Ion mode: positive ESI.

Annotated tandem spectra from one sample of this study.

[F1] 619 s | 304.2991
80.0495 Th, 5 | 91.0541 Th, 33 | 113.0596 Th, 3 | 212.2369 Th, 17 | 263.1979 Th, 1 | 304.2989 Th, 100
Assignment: Benzododecinium, CCCCCCCCCCCC[N+](C)(C)Cc1ccccc1 or a close isomer (C21H38N, [M]+). Estimated probability 0.97.
Peak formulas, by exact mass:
- 304.2989: precursor
- 212.2369: C14H30N+ (loss of C7H8)
- 91.0541: C7H7+
- 80.0495: C5H6N+
Ranked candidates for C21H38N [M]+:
- Benzododecinium, CCCCCCCCCCCC[N+](C)(C)Cc1ccccc1 0.97
- other 0.03

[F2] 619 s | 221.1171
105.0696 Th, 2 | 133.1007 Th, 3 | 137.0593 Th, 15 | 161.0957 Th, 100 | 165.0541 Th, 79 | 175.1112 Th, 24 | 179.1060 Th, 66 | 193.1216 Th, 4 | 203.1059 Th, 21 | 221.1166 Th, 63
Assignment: The ion is C13H17O3+. Estimated probability 1.00.
Peak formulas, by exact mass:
- 221.1166: precursor
- 203.1059: C13H15O2+ (loss of H2O)
- 179.1060: C11H15O2+ (loss of C2H2O)
- 175.1112: C12H15O+ (loss of CH2O2)
- 165.0541: C9H9O3+ (loss of C4H8)
- 161.0957: C11H13O+ (loss of C2H4O2)
- 137.0593: C8H9O2+ (loss of C5H8O)

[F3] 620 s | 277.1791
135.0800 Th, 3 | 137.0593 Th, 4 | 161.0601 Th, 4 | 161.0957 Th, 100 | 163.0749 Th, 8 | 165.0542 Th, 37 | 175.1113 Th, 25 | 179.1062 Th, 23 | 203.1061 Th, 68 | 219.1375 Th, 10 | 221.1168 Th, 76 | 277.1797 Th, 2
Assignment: The ion is C17H25O3+. Estimated probability 1.00.
Peak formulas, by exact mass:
- 277.1797: precursor
- 221.1168: C13H17O3+ (loss of C4H8)
- 219.1375: C14H19O2+ (loss of C3H6O)
- 203.1061: C13H15O2+ (loss of C4H10O)
- 179.1062: C11H15O2+ (loss of C6H10O)
- 175.1113: C12H15O+
- 165.0542: C9H9O3+
- 163.0749: C10H11O2+
- 161.0957: C11H13O+
Ranked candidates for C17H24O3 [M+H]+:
- CC(C)(C)C1=CC(=CC(=O)CO)C=C(C(C)(C)C)C1=O 0.10
- other 0.90

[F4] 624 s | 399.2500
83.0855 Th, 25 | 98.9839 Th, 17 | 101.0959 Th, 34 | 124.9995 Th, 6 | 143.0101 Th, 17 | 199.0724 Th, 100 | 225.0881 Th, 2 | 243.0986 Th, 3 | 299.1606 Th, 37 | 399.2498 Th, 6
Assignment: C18H39O7P, seen as [M+H]+. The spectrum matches Tri(butoxyethyl)phosphate, CCCCOCCOP(=O)(OCCOCCCC)OCCOCCCC (MSI level 2).
Peak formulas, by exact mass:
- 399.2498: precursor
- 299.1606: C12H28O6P+
- 243.0986: C8H20O6P+
- 225.0881: C8H18O5P+
- 199.0724: C6H16O5P+
- 143.0101: C2H8O5P+
- 124.9995: C2H6O4P+
- 101.0959: C6H13O+
- 98.9839: H4O4P+
- 83.0855: C6H11+

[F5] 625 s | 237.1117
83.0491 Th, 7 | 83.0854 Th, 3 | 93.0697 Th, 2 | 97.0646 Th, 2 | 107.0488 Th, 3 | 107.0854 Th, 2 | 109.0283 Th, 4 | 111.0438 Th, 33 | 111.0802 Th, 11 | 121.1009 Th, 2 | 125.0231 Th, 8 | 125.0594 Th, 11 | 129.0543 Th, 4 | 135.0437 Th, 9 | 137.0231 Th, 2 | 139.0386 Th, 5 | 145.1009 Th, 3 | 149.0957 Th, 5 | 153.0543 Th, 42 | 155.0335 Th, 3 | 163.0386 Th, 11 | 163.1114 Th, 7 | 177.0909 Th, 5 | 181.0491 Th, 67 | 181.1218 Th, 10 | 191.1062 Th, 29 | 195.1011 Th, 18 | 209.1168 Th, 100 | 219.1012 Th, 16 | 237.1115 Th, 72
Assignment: The ion is C13H17O4+. Estimated probability 0.99.
Peak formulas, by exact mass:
- 237.1115: precursor
- 219.1012: C13H15O3+ (loss of H2O)
- 209.1168: C12H17O3+ (loss of CO)
- 195.1011: C11H15O3+ (loss of C2H2O)
- 191.1062: C12H15O2+ (loss of CH2O2)
- 181.1218: C11H17O2+ (loss of C2O2)
- 181.0491: C9H9O4+ (loss of C4H8)
- 177.0909: C11H13O2+ (loss of C2H4O2)
- 163.1114: C11H15O+ (loss of C2H2O3)
- 163.0386: C9H7O3+ (loss of C4H10O)
- 153.0543: C8H9O3+ (loss of C5H8O)
- 149.0957: C10H13O+ (loss of C3H4O3)
- 139.0386: C7H7O3+ (loss of C6H10O)
- 135.0437: C8H7O2+
- 129.0543: C6H9O3+
- 125.0594: C7H9O2+
- 125.0231: C6H5O3+
- 111.0802: C7H11O+
- 111.0438: C6H7O2+
- 83.0491: C5H7O+

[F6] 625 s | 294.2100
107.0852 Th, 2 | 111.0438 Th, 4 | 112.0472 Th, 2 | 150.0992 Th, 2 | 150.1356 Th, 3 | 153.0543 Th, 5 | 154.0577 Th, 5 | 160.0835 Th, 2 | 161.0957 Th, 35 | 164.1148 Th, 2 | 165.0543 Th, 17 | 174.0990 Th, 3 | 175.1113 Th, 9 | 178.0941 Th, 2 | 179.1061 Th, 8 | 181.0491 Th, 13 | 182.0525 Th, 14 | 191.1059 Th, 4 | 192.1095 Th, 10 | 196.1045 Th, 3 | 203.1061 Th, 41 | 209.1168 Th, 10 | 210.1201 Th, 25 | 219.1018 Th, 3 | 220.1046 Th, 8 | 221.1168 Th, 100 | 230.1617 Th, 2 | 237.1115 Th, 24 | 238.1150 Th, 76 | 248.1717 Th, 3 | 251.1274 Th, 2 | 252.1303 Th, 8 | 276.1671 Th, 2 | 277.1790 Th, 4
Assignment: No confident match or formula.

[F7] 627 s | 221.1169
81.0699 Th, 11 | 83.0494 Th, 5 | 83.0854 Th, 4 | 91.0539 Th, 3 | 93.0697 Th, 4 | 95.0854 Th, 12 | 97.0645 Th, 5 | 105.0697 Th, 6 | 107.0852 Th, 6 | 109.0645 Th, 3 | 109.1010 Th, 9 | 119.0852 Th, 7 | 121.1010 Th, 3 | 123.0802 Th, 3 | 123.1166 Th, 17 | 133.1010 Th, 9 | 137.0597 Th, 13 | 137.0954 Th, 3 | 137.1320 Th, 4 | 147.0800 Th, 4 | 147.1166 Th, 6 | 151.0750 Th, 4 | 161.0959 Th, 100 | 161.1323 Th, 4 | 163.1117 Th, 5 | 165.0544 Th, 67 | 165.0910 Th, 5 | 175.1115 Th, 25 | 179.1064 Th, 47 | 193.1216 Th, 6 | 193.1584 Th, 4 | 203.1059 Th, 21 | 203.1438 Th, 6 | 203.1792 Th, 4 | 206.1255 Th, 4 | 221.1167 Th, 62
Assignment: The ion is C13H17O3+. Estimated probability 1.00.
Peak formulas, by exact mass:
- 221.1167: precursor
- 203.1059: C13H15O2+ (loss of H2O)
- 193.1216: C12H17O2+ (loss of CO)
- 179.1064: C11H15O2+ (loss of C2H2O)
- 175.1115: C12H15O+ (loss of CH2O2)
- 165.0910: C10H13O2+ (loss of C3H4O)
- 165.0544: C9H9O3+ (loss of C4H8)
- 163.1117: C11H15O+ (loss of C2H2O2)
- 161.0959: C11H13O+ (loss of C2H4O2)
- 147.1166: C11H15+ (loss of C2H2O3)
- 147.0800: C10H11O+ (loss of C3H6O2)
- 137.0597: C8H9O2+ (loss of C5H8O)
- 133.1010: C10H13+ (loss of C3H4O3)
- 123.1166: C9H15+ (loss of C4H2O3)
- 119.0852: C9H11+
- 109.1010: C8H13+
- 107.0852: C8H11+
- 105.0697: C8H9+
- 97.0645: C6H9O+
- 95.0854: C7H11+
- 83.0494: C5H7O+
- 81.0699: C6H9+

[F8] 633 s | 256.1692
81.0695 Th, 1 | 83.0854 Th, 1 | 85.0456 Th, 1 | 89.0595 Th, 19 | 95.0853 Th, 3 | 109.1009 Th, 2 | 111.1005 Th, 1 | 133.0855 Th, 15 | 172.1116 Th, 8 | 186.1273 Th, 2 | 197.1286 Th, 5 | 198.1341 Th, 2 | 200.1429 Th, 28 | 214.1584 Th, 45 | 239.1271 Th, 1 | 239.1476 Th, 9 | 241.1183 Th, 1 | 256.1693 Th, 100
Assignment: The ion is C17H22NO+. Estimated probability 0.98.
Peak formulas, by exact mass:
- 256.1693: precursor
- 214.1584: C15H20N+ (loss of C2H2O)
- 200.1429: C14H18N+ (loss of C3H4O)
- 186.1273: C13H16N+ (loss of C4H6O)
- 172.1116: C12H14N+ (loss of C5H8O)
- 109.1009: C8H13+
- 95.0853: C7H11+

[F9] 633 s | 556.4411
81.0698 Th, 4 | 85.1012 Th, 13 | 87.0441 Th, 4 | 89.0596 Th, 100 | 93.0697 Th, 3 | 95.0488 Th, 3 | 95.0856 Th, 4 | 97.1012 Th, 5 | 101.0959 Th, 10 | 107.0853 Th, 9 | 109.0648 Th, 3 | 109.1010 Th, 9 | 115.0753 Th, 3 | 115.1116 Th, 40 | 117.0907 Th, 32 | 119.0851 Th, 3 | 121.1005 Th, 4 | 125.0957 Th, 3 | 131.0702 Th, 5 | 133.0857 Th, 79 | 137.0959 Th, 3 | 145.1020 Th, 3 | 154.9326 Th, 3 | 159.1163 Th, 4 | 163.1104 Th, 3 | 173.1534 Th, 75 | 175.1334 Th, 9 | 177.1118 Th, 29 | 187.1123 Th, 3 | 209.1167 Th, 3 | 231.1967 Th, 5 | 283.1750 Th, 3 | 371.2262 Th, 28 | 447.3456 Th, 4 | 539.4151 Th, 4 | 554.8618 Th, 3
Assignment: C28H62NO9+; most likely C28H58O9 as [M+NH4]+. No structure assigned. Estimated probability 0.99.
Peak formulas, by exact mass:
- 371.2262: C16H35O9+
- 177.1118: C8H17O4+
- 175.1334: C9H19O3+
- 173.1534: C10H21O2+
- 133.0857: C6H13O3+
- 131.0702: C6H11O3+
- 117.0907: C6H13O2+
- 115.1116: C7H15O+
- 109.1010: C8H13+
- 107.0853: C8H11+
- 101.0959: C6H13O+
- 97.1012: C7H13+
- 95.0856: C7H11+
- 89.0596: C4H9O2+
- 85.1012: C6H13+

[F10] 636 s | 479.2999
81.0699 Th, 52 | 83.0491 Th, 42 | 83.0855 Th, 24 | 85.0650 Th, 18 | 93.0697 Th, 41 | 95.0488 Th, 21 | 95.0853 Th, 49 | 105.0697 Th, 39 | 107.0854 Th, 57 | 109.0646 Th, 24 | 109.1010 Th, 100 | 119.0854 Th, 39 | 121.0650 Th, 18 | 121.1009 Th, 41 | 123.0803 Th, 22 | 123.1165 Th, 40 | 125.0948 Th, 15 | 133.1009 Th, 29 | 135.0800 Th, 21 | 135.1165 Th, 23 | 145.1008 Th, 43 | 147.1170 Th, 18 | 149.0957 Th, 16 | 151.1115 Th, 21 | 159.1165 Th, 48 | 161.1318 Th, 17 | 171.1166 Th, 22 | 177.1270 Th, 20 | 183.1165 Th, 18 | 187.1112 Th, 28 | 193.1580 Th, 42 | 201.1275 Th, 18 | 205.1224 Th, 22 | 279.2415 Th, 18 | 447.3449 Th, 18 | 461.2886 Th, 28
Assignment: The ion is C27H43O7+. Estimated probability 1.00.
Peak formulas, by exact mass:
- 461.2886: C27H41O6+ (loss of H2O)
- 205.1224: C13H17O2+
- 201.1275: C14H17O+
- 193.1580: C13H21O+
- 187.1112: C13H15O+
- 183.1165: C14H15+
- 177.1270: C12H17O+
- 171.1166: C13H15+
- 161.1318: C12H17+
- 159.1165: C12H15+
- 151.1115: C10H15O+
- 149.0957: C10H13O+
- 147.1170: C11H15+
- 145.1008: C11H13+
- 135.1165: C10H15+
- 135.0800: C9H11O+
- 133.1009: C10H13+
- 123.1165: C9H15+
- 123.0803: C8H11O+
- 121.1009: C9H13+
- 121.0650: C8H9O+
- 119.0854: C9H11+
- 109.1010: C8H13+
- 109.0646: C7H9O+
- 107.0854: C8H11+
- 105.0697: C8H9+
- 95.0853: C7H11+
- 95.0488: C6H7O+
- 93.0697: C7H9+
- 85.0650: C5H9O+
- 83.0855: C6H11+
- 83.0491: C5H7O+
- 81.0699: C6H9+

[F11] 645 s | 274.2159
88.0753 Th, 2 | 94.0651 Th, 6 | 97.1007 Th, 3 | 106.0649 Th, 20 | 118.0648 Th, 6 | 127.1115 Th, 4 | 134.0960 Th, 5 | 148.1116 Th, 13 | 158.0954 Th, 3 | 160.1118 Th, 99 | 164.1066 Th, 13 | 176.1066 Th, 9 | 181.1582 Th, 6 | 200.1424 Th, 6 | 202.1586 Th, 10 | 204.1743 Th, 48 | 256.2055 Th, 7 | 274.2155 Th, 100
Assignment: The ion is C18H28NO+. Estimated probability 0.97.
Peak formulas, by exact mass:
- 274.2155: precursor
- 256.2055: C18H26N+ (loss of H2O)
- 204.1743: C14H22N+ (loss of C4H6O)
- 202.1586: C14H20N+ (loss of C4H8O)
- 200.1424: C14H18N+ (loss of C4H10O)
- 181.1582: C12H21O+ (loss of C6H7N)
- 176.1066: C11H14NO+ (loss of C7H14)
- 164.1066: C10H14NO+
- 160.1118: C11H14N+
- 148.1116: C10H14N+
- 134.0960: C9H12N+
- 127.1115: C8H15O+
- 118.0648: C8H8N+
- 106.0649: C7H8N+
- 94.0651: C6H8N+

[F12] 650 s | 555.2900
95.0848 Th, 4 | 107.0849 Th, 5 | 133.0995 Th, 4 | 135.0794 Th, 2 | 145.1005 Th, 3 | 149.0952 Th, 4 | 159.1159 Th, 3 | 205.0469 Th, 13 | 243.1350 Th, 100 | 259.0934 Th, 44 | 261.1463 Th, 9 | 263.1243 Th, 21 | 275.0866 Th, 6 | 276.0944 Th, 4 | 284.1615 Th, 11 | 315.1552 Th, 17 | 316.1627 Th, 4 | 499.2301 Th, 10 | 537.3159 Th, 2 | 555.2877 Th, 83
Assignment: Not annotated.
